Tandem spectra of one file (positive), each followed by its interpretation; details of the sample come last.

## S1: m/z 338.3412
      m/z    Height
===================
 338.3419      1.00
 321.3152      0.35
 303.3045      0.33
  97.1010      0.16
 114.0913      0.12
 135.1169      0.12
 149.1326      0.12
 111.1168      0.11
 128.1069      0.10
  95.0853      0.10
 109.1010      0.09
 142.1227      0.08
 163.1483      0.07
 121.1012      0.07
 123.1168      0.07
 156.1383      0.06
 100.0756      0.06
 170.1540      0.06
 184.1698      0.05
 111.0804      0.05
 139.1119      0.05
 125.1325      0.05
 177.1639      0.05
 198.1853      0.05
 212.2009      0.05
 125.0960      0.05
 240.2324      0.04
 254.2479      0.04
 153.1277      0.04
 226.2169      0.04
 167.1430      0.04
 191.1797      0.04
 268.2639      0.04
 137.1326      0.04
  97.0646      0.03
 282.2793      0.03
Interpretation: C22H43NO, seen as [M+H]+: FA 22:1 amide. Eluted at 14.0 min.
Peaks: m/z 338.3419 precursor | m/z 321.3152 C22H41O+ (loss of NH3) | m/z 303.3045 C22H39+ (loss of H2O + NH3) | m/z 282.2793 C18H36NO+ (loss of C4H8) | m/z 268.2639 C17H34NO+ (loss of C5H10) | m/z 254.2479 C16H32NO+ (loss of C6H12) | m/z 240.2324 C15H30NO+ (loss of C7H14) | m/z 226.2169 C14H28NO+ | m/z 212.2009 C13H26NO+ | m/z 198.1853 C12H24NO+ | m/z 184.1698 C11H22NO+ | m/z 177.1639 C13H21+ | m/z 170.1540 C10H20NO+ | m/z 167.1430 C11H19O+ | m/z 163.1483 C12H19+ | m/z 156.1383 C9H18NO+ | m/z 153.1277 C10H17O+ | m/z 149.1326 C11H17+ | m/z 142.1227 C8H16NO+ | m/z 139.1119 C9H15O+ | m/z 137.1326 C10H17+ | m/z 135.1169 C10H15+ | m/z 128.1069 C7H14NO+ | m/z 125.1325 C9H17+ | m/z 123.1168 C9H15+ | m/z 121.1012 C9H13+ | m/z 114.0913 C6H12NO+ | m/z 111.1168 C8H15+ | m/z 109.1010 C8H13+ | m/z 97.1010 C7H13+

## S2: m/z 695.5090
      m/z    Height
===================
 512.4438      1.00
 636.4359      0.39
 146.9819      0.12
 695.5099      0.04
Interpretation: Likely formula C37H73N2O6P ([M+Na]+, ion C37H73N2NaO6P+). Class: Sphingolipids. Confidence 0.99. Eluted at 14.0 min.
Peaks: m/z 695.5099 precursor | m/z 636.4359 C34H64NNaO6P+ (loss of C3H9N) | m/z 512.4438 C32H59NNaO2+ | m/z 146.9819 C2H5NaO4P+

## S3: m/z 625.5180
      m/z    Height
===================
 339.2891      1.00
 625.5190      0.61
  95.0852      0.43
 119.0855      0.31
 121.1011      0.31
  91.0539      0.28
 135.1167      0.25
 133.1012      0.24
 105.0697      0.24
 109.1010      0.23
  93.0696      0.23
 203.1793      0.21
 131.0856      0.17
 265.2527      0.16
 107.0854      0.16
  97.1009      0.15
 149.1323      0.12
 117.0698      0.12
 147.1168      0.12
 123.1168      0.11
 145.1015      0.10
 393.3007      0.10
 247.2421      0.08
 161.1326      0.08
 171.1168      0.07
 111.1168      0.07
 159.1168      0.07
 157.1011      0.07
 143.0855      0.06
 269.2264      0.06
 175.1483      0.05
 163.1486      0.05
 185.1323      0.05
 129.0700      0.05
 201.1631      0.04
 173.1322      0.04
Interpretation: Likely formula C41H70O5 ([M+H-H2O]+, ion C41H69O4+). Class: Glycerolipids. Confidence 0.98. Eluted at 15.3 min.
Peaks: m/z 625.5190 precursor | m/z 393.3007 C24H41O4+ | m/z 339.2891 C21H39O3+ | m/z 269.2264 C20H29+ | m/z 265.2527 C18H33O+ | m/z 247.2421 C18H31+ | m/z 203.1793 C15H23+ | m/z 201.1631 C15H21+ | m/z 185.1323 C14H17+ | m/z 175.1483 C13H19+ | m/z 173.1322 C13H17+ | m/z 171.1168 C13H15+ | m/z 163.1486 C12H19+ | m/z 161.1326 C12H17+ | m/z 159.1168 C12H15+ | m/z 157.1011 C12H13+ | m/z 149.1323 C11H17+ | m/z 147.1168 C11H15+ | m/z 145.1015 C11H13+ | m/z 143.0855 C11H11+ | m/z 135.1167 C10H15+ | m/z 133.1012 C10H13+ | m/z 131.0856 C10H11+ | m/z 129.0700 C10H9+ | m/z 123.1168 C9H15+ | m/z 121.1011 C9H13+ | m/z 119.0855 C9H11+ | m/z 117.0698 C9H9+ | m/z 111.1168 C8H15+ | m/z 109.1010 C8H13+ | m/z 107.0854 C8H11+ | m/z 105.0697 C8H9+ | m/z 97.1009 C7H13+ | m/z 95.0852 C7H11+ | m/z 93.0696 C7H9+ | m/z 91.0539 C7H7+

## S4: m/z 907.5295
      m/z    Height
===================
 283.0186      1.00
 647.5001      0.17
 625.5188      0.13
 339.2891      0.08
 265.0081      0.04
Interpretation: Likely formula C47H81O13P ([M+Na]+, ion C47H81NaO13P+). Confidence 0.98. Eluted at 15.4 min.
Peaks: m/z 625.5188 C41H69O4+ | m/z 339.2891 C21H39O3+ | m/z 283.0186 C6H13NaO9P+ | m/z 265.0081 C6H11NaO8P+

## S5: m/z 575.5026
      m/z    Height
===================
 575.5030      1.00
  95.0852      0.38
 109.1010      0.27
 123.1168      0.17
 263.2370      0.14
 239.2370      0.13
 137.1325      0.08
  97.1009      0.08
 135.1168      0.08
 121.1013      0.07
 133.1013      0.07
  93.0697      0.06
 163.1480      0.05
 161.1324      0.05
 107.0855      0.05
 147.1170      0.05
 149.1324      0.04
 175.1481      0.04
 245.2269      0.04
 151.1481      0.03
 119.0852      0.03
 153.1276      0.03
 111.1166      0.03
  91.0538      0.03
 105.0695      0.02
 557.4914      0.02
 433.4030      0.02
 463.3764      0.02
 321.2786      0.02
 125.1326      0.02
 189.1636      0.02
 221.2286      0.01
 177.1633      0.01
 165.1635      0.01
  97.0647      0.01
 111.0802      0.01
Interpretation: Likely formula C37H68O5 ([M+H-H2O]+, ion C37H67O4+). Confidence 0.94. Eluted at 15.5 min.
Peaks: m/z 575.5030 precursor | m/z 557.4914 C37H65O3+ (loss of H2O) | m/z 463.3764 C29H51O4+ | m/z 433.4030 C29H53O2+ | m/z 321.2786 C21H37O2+ | m/z 263.2370 C18H31O+ | m/z 245.2269 C18H29+ | m/z 239.2370 C16H31O+ | m/z 189.1636 C14H21+ | m/z 175.1481 C13H19+ | m/z 163.1480 C12H19+ | m/z 161.1324 C12H17+ | m/z 153.1276 C10H17O+ | m/z 151.1481 C11H19+ | m/z 149.1324 C11H17+ | m/z 147.1170 C11H15+ | m/z 137.1325 C10H17+ | m/z 135.1168 C10H15+ | m/z 133.1013 C10H13+ | m/z 125.1326 C9H17+ | m/z 123.1168 C9H15+ | m/z 121.1013 C9H13+ | m/z 119.0852 C9H11+ | m/z 111.1166 C8H15+ | m/z 109.1010 C8H13+ | m/z 107.0855 C8H11+ | m/z 105.0695 C8H9+ | m/z 97.1009 C7H13+ | m/z 95.0852 C7H11+ | m/z 93.0697 C7H9+ | m/z 91.0538 C7H7+

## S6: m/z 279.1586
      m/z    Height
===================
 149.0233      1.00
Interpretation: Likely formula C16H22O4 ([M+H]+, ion C16H23O4+). Confidence 0.95. Eluted at 15.6 min.
Possible structures for C16H22O4 [M+H]+ (probability): Dibutyl phthalate, CCCCOC(=O)c1ccccc1C(=O)OCCCC: 0.29 | Diisobutyl phthalate, CC(C)COC(=O)c1ccccc1C(=O)OCC(C)C: 0.09 | MEHP, CCCCC(CC)COC(=O)c1ccccc1C(=O)O: 0.07 | Octyl hydrogen phthalate, CCCCCCCCOC(=O)c1ccccc1C(=O)O: 0.07 | none of these: 0.48
Peaks: m/z 149.0233 C8H5O3+

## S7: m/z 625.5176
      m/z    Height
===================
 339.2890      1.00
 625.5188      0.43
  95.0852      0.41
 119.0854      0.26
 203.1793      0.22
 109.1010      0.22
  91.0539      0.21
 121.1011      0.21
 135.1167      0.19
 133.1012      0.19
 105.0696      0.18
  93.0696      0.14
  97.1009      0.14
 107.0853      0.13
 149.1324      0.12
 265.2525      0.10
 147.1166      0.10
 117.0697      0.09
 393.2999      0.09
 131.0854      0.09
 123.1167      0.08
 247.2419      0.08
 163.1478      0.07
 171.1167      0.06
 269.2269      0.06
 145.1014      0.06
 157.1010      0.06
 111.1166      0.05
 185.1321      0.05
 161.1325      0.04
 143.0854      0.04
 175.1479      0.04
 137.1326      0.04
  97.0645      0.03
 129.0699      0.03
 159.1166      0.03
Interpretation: Likely formula C41H70O5 ([M+H-H2O]+, ion C41H69O4+). Confidence 0.98. Eluted at 15.6 min.
Peaks: m/z 625.5188 precursor | m/z 393.2999 C24H41O4+ | m/z 339.2890 C21H39O3+ | m/z 269.2269 C20H29+ | m/z 265.2525 C18H33O+ | m/z 247.2419 C18H31+ | m/z 203.1793 C15H23+ | m/z 185.1321 C14H17+ | m/z 175.1479 C13H19+ | m/z 171.1167 C13H15+ | m/z 163.1478 C12H19+ | m/z 161.1325 C12H17+ | m/z 157.1010 C12H13+ | m/z 149.1324 C11H17+ | m/z 147.1166 C11H15+ | m/z 145.1014 C11H13+ | m/z 143.0854 C11H11+ | m/z 137.1326 C10H17+ | m/z 135.1167 C10H15+ | m/z 133.1012 C10H13+ | m/z 131.0854 C10H11+ | m/z 123.1167 C9H15+ | m/z 121.1011 C9H13+ | m/z 119.0854 C9H11+ | m/z 117.0697 C9H9+ | m/z 111.1166 C8H15+ | m/z 109.1010 C8H13+ | m/z 107.0853 C8H11+ | m/z 105.0696 C8H9+ | m/z 97.1009 C7H13+ | m/z 95.0852 C7H11+ | m/z 93.0696 C7H9+ | m/z 91.0539 C7H7+

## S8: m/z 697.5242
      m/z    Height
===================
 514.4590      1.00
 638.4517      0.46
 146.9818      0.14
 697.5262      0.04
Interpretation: [M+Na]+ of SM 32:1;O2, C37H75N2O6P. Confidence 0.97. Eluted at 16.0 min.
Peaks: m/z 697.5262 precursor | m/z 638.4517 C34H66NNaO6P+ (loss of C3H9N) | m/z 514.4590 C32H61NNaO2+ | m/z 146.9818 C2H5NaO4P+

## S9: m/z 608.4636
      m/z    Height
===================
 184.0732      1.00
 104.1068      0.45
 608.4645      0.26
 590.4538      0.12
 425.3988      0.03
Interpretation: Level 3: LPC 24:0 | C32H66NO7P | [M+H]+. Eluted at 16.0 min.
Peaks: m/z 608.4645 precursor | m/z 590.4538 C32H65NO6P+ (loss of H2O) | m/z 184.0732 C5H15NO4P+ | m/z 104.1068 C5H14NO+

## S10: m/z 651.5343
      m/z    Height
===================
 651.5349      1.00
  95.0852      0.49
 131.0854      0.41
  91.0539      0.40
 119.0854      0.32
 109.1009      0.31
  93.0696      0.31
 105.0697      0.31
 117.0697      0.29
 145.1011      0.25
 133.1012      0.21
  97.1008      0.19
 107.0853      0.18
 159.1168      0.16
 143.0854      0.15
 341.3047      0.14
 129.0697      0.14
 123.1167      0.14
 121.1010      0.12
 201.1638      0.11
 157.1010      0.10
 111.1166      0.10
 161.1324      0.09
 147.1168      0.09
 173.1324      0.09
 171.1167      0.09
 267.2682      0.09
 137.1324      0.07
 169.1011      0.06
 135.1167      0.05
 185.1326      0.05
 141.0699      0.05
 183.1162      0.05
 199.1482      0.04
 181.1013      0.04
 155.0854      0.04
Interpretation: Likely formula C43H72O5 ([M+H-H2O]+, ion C43H71O4+). Class: Glycerolipids. Confidence 0.95. Eluted at 16.8 min.
Peaks: m/z 651.5349 precursor | m/z 341.3047 C21H41O3+ | m/z 267.2682 C18H35O+ | m/z 201.1638 C15H21+ | m/z 199.1482 C15H19+ | m/z 185.1326 C14H17+ | m/z 183.1162 C14H15+ | m/z 181.1013 C14H13+ | m/z 173.1324 C13H17+ | m/z 171.1167 C13H15+ | m/z 169.1011 C13H13+ | m/z 161.1324 C12H17+ | m/z 159.1168 C12H15+ | m/z 157.1010 C12H13+ | m/z 155.0854 C12H11+ | m/z 147.1168 C11H15+ | m/z 145.1011 C11H13+ | m/z 143.0854 C11H11+ | m/z 141.0699 C11H9+ | m/z 137.1324 C10H17+ | m/z 135.1167 C10H15+ | m/z 133.1012 C10H13+ | m/z 131.0854 C10H11+ | m/z 129.0697 C10H9+ | m/z 123.1167 C9H15+ | m/z 121.1010 C9H13+ | m/z 119.0854 C9H11+ | m/z 117.0697 C9H9+ | m/z 111.1166 C8H15+ | m/z 109.1009 C8H13+ | m/z 107.0853 C8H11+ | m/z 105.0697 C8H9+ | m/z 97.1008 C7H13+ | m/z 95.0852 C7H11+ | m/z 93.0696 C7H9+ | m/z 91.0539 C7H7+

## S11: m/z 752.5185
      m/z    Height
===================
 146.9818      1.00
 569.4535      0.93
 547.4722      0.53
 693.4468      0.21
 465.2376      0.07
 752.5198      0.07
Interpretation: Likely formula C40H76NO8P ([M+Na]+, ion C40H76NNaO8P+). Confidence 0.99. Eluted at 16.9 min.
Peaks: m/z 752.5198 precursor | m/z 693.4468 C37H67NaO8P+ (loss of C3H9N) | m/z 547.4722 C35H63O4+ | m/z 465.2376 C23H39NaO6P+ | m/z 146.9818 C2H5NaO4P+

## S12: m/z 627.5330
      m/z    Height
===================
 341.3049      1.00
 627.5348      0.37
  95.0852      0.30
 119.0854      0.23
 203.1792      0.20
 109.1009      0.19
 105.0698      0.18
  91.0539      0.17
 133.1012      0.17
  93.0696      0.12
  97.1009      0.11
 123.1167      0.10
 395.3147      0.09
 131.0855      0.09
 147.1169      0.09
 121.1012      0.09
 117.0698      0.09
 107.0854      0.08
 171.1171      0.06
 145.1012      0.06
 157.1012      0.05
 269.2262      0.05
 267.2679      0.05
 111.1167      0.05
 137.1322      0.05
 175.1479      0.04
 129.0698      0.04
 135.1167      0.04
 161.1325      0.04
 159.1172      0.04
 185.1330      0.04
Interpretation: The ion is C41H71O4+. Confidence 0.96. Eluted at 17.3 min.
Peaks: m/z 627.5348 precursor | m/z 395.3147 C24H43O4+ | m/z 341.3049 C21H41O3+ | m/z 269.2262 C20H29+ | m/z 267.2679 C18H35O+ | m/z 203.1792 C15H23+ | m/z 175.1479 C13H19+ | m/z 171.1171 C13H15+ | m/z 157.1012 C12H13+ | m/z 147.1169 C11H15+ | m/z 145.1012 C11H13+ | m/z 137.1322 C10H17+ | m/z 133.1012 C10H13+ | m/z 131.0855 C10H11+ | m/z 129.0698 C10H9+ | m/z 123.1167 C9H15+ | m/z 121.1012 C9H13+ | m/z 119.0854 C9H11+ | m/z 117.0698 C9H9+ | m/z 111.1167 C8H15+ | m/z 109.1009 C8H13+ | m/z 107.0854 C8H11+ | m/z 105.0698 C8H9+ | m/z 97.1009 C7H13+ | m/z 95.0852 C7H11+ | m/z 93.0696 C7H9+ | m/z 91.0539 C7H7+

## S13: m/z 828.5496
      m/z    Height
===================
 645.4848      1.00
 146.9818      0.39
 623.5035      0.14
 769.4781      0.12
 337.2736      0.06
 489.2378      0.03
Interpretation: Likely formula C46H80NO8P ([M+Na]+, ion C46H80NNaO8P+). Confidence 0.99. Eluted at 17.5 min.
Peaks: m/z 769.4781 C43H71NaO8P+ (loss of C3H9N) | m/z 623.5035 C41H67O4+ | m/z 337.2736 C21H37O3+ | m/z 146.9818 C2H5NaO4P+

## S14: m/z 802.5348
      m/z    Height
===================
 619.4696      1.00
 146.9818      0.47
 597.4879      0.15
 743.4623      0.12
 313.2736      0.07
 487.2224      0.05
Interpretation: Likely formula C44H78NO8P ([M+Na]+, ion C44H78NNaO8P+). Class: Glycerophospholipids. Confidence 0.99. Eluted at 17.6 min.
Peaks: m/z 743.4623 C41H69NaO8P+ (loss of C3H9N) | m/z 597.4879 C39H65O4+ | m/z 487.2224 C25H37NaO6P+ | m/z 313.2736 C19H37O3+ | m/z 146.9818 C2H5NaO4P+

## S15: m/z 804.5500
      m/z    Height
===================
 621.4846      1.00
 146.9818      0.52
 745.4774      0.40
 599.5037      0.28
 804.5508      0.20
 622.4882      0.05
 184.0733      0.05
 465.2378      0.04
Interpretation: Likely formula C44H80NO8P ([M+Na]+, ion C44H80NNaO8P+). Confidence 0.94. Eluted at 17.6 min.
Peaks: m/z 804.5508 precursor | m/z 745.4774 C41H71NaO8P+ (loss of C3H9N) | m/z 599.5037 C39H67O4+ | m/z 465.2378 C23H39NaO6P+ | m/z 146.9818 C2H5NaO4P+

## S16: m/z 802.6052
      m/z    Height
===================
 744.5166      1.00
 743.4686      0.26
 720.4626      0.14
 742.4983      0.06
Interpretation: Unassigned. Eluted at 18.1 min.

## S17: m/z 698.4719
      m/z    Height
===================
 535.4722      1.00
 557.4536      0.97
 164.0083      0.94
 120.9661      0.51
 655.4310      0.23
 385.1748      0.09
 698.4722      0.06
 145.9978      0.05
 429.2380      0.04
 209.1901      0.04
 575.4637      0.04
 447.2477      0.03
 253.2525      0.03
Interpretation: Likely formula C36H70NO8P ([M+Na]+, ion C36H70NNaO8P+). Confidence 0.99. Eluted at 18.1 min.
Peaks: m/z 698.4722 precursor | m/z 655.4310 C34H65NaO8P+ (loss of C2H5N) | m/z 557.4536 C34H62NaO4+ | m/z 535.4722 C34H63O4+ | m/z 385.1748 C17H31NaO6P+ | m/z 164.0083 C2H8NNaO4P+ | m/z 145.9978 C2H6NNaO3P+

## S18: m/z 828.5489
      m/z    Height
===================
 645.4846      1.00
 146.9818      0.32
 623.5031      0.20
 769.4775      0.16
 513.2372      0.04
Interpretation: Likely formula C46H80NO8P ([M+Na]+, ion C46H80NNaO8P+). Class: Glycerophospholipids. Confidence 0.98. Eluted at 18.4 min.
Peaks: m/z 769.4775 C43H71NaO8P+ (loss of C3H9N) | m/z 623.5031 C41H67O4+ | m/z 513.2372 C27H39NaO6P+ | m/z 146.9818 C2H5NaO4P+

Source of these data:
Sample origin: Homo sapiens
MS platform: LTQ Velos ETD
Study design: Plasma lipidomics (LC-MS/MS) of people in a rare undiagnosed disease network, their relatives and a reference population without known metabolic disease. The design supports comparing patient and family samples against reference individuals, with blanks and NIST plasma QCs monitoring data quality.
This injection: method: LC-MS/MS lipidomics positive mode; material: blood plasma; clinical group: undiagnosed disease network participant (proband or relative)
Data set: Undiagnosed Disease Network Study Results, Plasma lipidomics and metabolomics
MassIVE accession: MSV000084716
